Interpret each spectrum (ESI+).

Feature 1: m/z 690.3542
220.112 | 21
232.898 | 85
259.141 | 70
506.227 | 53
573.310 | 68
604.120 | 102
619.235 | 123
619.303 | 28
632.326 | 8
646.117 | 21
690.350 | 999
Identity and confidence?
Unassigned.

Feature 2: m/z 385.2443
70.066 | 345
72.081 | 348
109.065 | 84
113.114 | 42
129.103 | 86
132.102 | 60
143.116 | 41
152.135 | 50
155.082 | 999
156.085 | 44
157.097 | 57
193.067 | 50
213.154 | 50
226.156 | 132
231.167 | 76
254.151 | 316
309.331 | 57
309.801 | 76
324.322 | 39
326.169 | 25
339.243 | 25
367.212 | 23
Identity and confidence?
Ion C18H33N4O5+, likely [M+H]+ of C18H32N4O5; structure open. Likely class: Polypeptides.
Chance of each structure for C18H32N4O5 [M+H]+: CC(C)CC(NC(=O)C(NC(=O)CNC(=O)C1CCCN1)C(C)C)C(=O)O (in silico): 0.10; CCC(C)C(NC(=O)C(NC(=O)CNC(=O)C1CCCN1)C(C)C)C(=O)O (in silico): 0.07; not listed: 0.83

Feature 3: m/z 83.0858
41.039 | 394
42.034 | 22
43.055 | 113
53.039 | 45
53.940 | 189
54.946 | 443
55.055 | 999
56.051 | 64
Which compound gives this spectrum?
Composition C6H11+; not identified further.

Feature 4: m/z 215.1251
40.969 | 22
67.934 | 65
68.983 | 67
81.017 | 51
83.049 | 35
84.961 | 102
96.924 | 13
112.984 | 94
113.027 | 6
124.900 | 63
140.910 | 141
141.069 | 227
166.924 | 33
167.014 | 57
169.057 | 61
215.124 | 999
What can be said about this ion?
Unknown.

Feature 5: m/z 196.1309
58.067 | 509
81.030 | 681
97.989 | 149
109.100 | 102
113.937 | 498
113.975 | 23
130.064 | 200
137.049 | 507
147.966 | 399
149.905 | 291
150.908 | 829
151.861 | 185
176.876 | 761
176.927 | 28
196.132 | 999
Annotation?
Unassigned.

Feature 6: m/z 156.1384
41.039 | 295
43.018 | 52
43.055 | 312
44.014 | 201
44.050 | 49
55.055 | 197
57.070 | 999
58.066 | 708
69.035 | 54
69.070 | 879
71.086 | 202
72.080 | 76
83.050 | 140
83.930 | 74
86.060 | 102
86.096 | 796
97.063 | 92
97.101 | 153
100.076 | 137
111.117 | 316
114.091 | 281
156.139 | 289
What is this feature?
Ion C9H18NO+, likely [M+H]+ of C9H17NO; structure open.

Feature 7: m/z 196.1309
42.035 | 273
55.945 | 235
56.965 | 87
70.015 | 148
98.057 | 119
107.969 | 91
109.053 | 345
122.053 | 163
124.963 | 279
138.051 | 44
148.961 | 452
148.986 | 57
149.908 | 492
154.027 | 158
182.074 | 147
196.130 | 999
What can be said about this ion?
No annotation.

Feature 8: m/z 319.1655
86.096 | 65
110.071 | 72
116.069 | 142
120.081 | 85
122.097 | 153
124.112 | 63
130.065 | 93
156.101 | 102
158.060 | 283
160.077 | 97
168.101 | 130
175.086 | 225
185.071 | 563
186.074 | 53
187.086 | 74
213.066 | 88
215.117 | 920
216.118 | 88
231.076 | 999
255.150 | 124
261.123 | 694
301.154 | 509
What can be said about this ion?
Ion C17H23N2O4+, likely [M+H]+ of C17H22N2O4; structure open.

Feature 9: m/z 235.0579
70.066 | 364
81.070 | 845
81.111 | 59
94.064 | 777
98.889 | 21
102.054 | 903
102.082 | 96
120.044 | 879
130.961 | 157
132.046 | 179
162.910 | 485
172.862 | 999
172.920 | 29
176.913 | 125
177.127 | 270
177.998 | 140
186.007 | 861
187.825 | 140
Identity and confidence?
No confident match or formula.

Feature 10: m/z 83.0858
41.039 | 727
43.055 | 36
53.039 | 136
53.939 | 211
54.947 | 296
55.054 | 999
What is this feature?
Composition C6H11+; not identified further.

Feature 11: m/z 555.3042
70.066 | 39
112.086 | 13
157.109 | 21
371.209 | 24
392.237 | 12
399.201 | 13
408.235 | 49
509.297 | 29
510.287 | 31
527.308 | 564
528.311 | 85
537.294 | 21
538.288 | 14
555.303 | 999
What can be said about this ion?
Ion C27H39N8O5+, likely [M+H]+ of C27H38N8O5; structure open. Likely class: Carboxylic acids and derivatives.
Chance of each structure for C27H38N8O5 [M+H]+: N=C(N)NCCCC1NC(=O)C(Cc2ccccc2)NC(=O)CNC(=O)C2CCCN2C(=O)C2CCCN2C1=O (in silico): 0.07; N=C(N)NCCCC1NC(=O)C2CCCN2C(=O)C(Cc2ccccc2)NC(=O)CNC(=O)C2CCCN2C1=O (in silico): 0.05; N=C(N)NCCCC1NC(=O)C2CCCN2C(=O)CNC(=O)C2CCCN2C(=O)C(Cc2ccccc2)NC1=O (in silico): 0.03; not listed: 0.85

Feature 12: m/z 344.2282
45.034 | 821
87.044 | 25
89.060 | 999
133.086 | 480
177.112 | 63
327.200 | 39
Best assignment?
heptaethylene glycol, OCCOCCOCCOCCOCCOCCOCCO; C14H30O8, [M+NH4]+. No standard was run. Likely class: Organooxygen compounds.
Chance of each structure for C14H30O8 [M+NH4]+: heptaethylene glycol, OCCOCCOCCOCCOCCOCCOCCO: 0.96; not listed: 0.04

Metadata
Species: Homo sapiens
Mass spectrometer: 6545 Q-TOF LC/MS
Dose: 20 uL injection
Dataset: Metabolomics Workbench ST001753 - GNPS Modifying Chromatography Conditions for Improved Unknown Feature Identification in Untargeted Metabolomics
Keywords: GNPS
